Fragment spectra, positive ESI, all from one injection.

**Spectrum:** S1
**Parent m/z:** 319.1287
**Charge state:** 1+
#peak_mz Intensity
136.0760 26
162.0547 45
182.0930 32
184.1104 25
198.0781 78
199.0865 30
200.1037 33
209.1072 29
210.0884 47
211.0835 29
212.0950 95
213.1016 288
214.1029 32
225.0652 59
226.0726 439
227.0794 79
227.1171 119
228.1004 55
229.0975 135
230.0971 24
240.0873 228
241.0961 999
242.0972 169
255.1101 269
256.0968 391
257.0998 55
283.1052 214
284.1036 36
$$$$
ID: Likely formula C16H18N2O5 ([M+H]+, ion C16H19N2O5+). Eluted at 3.3 min.
Peaks:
- 162.0547 = C9H8NO2+
- 210.0884 = C14H12NO+
- 213.1016 = C13H13N2O+
- 225.0652 = C13H9N2O2+
- 227.0794 = C13H11N2O2+
- 227.1171 = C14H15N2O+
- 228.1004 = C14H14NO2+
- 229.0975 = C13H13N2O2+
- 241.0961 = C14H13N2O2+
- 255.1101 = C15H15N2O2+
- 256.0968 = C15H14NO3+
- 283.1052 = C16H15N2O3+
Candidates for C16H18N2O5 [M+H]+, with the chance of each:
- 10% C=CC1=C(C)C(O)(C=C2NC(=O)C(CCC(=O)O)=C2C)NC1=O
- 8% C=CC1=C(C)C(=O)NC1(O)C=C1NC(=O)C(CCC(=O)O)=C1C
- 5% C=CC1=C(C)C(=O)NC1=CC1(O)NC(=O)C(CCC(=O)O)=C1C
- 77% none of these

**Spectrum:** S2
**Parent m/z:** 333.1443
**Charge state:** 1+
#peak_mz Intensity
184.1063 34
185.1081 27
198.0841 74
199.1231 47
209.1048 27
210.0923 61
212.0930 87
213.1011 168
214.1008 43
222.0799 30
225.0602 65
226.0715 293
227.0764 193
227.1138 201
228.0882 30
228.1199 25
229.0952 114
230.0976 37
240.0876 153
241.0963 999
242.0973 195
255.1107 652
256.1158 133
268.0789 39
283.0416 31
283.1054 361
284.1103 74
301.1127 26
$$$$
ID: Likely formula C17H20N2O5 ([M+H]+, ion C17H21N2O5+). Eluted at 3.7 min.
Peaks:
- 199.1231 = C13H15N2+
- 210.0923 = C14H12NO+
- 213.1011 = C13H13N2O+
- 226.0715 = C10H12NO5+
- 229.0952 = C13H13N2O2+
- 241.0963 = C14H13N2O2+
- 255.1107 = C15H15N2O2+
- 283.1054 = C16H15N2O3+

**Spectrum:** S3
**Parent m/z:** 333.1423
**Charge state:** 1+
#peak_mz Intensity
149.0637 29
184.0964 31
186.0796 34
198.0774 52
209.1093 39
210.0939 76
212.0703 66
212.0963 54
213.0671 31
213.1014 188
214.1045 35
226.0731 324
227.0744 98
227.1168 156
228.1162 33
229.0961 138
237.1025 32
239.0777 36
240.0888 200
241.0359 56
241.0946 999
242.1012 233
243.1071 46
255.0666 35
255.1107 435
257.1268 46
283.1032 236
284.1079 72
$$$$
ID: Likely formula C17H20N2O5 ([M+H]+, ion C17H21N2O5+). Eluted at 3.7 min.
Peaks:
- 212.0703 = C13H10NO2+
- 213.1014 = C13H13N2O+
- 227.1168 = C14H15N2O+
- 229.0961 = C13H13N2O2+
- 241.0946 = C14H13N2O2+
- 242.1012 = C11H16NO5+
- 255.1107 = C15H15N2O2+
- 257.1268 = C15H17N2O2+
- 283.1032 = C16H15N2O3+

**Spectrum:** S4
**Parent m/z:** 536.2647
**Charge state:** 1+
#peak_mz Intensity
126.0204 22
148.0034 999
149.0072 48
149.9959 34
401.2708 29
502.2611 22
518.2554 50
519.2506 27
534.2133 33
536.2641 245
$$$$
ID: Level 3: related to the [M+Na]+ ion of (((3a,23R)-3,23-dihydroxy-24-oxocholan-24-yl)amino)ethanesulfonic acid, CC(CC(O)C(=O)NCCS(=O)(=O)O)C1CCC2C3CCC4CC(O)CCC4(C)C3CCC12C, with +O -H2 (+13.9793 Da). 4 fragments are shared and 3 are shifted. Ion C26H43NNaO7S+, neutral C26H43NO7S. The link is tentative. Eluted at 4.1 min.
Peaks:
- 126.0204 = C2H8NO3S+
- 149.9959 = C5H5NNaOS+
- 518.2554 = C26H41NNaO6S+
- 536.2641 = C26H43NNaO7S+ (precursor)

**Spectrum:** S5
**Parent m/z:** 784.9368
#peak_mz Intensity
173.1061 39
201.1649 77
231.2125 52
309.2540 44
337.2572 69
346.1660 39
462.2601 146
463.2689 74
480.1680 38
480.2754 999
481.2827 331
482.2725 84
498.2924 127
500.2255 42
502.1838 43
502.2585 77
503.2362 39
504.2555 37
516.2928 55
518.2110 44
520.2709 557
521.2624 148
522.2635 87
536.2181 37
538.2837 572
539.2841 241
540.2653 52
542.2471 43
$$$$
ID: Unknown. Eluted at 4.4 min.

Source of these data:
Source given for the study: animalia
Acquired on: maXis
Preparation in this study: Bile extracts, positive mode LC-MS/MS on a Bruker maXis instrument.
Method: positive mode LC-MS/MS, maXis
Material: bile
Project: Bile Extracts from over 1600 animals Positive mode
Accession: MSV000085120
